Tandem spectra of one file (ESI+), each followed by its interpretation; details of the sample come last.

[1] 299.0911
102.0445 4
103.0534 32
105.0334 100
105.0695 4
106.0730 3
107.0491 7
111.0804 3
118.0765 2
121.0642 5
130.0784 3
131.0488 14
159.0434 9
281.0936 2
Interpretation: The ion is C17H15O5+. Confidence 0.97. Elutes at 5.3 min.
Candidates for C17H14O5 [M+H]+, with the chance of each: O=C(OCC1=CC2C3C=CC2C(OC3=O)O1)c1ccccc1 (15%); something else (85%)
Peak formulas, by exact mass: 103.0534 C8H7+; 105.0334 C7H5O+; 107.0491 C7H7O+; 121.0642 C8H9O+; 131.0488 C9H7O+; 159.0434 C10H7O2+

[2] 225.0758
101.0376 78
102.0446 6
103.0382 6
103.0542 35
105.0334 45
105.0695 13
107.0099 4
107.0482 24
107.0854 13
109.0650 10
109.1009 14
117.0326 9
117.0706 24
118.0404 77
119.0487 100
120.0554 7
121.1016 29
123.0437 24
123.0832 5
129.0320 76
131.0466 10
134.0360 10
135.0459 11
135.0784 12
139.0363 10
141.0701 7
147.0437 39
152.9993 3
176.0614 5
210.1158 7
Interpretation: Likely formula C11H12O5 ([M+H]+, ion C11H13O5+). Confidence 0.94. Elutes at 5.2 min.
Peak formulas, by exact mass: 101.0376 C8H5+; 103.0382 C4H7O3+; 103.0542 C8H7+; 105.0334 C7H5O+; 105.0695 C8H9+; 107.0482 C7H7O+; 107.0854 C8H11+; 109.0650 C7H9O+; 109.1009 C8H13+; 117.0326 C8H5O+; 118.0404 C8H6O+•; 119.0487 C8H7O+; 123.0437 C7H7O2+; 129.0320 C9H5O+; 147.0437 C9H7O2+

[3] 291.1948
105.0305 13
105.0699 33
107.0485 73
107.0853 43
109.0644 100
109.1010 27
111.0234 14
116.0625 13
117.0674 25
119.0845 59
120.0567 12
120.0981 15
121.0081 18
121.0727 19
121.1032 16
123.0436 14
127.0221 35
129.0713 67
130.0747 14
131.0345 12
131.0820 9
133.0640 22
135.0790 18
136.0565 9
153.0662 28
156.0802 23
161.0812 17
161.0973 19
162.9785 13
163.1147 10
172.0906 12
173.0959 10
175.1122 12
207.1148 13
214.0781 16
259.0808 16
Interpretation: The ion is C18H27O3+. Confidence 0.99. Elutes at 5.5 min.
Peak formulas, by exact mass: 105.0699 C8H9+; 107.0485 C7H7O+; 107.0853 C8H11+; 109.0644 C7H9O+; 109.1010 C8H13+; 116.0625 C9H8+•; 119.0845 C9H11+; 120.0567 C8H8O+•; 123.0436 C7H7O2+; 133.0640 C9H9O+; 135.0790 C9H11O+; 173.0959 C12H13O+; 207.1148 C16H15+

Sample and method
Sample origin: Oldenlandia diffusa
Instrument: 6545 Q-TOF LC/MS
Preparation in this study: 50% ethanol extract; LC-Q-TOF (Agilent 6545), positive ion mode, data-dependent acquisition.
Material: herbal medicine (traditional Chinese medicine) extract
Extract: 50% ethanol
Project: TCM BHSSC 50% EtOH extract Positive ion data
Tags: TCM, 50% EtOH extract
Accession: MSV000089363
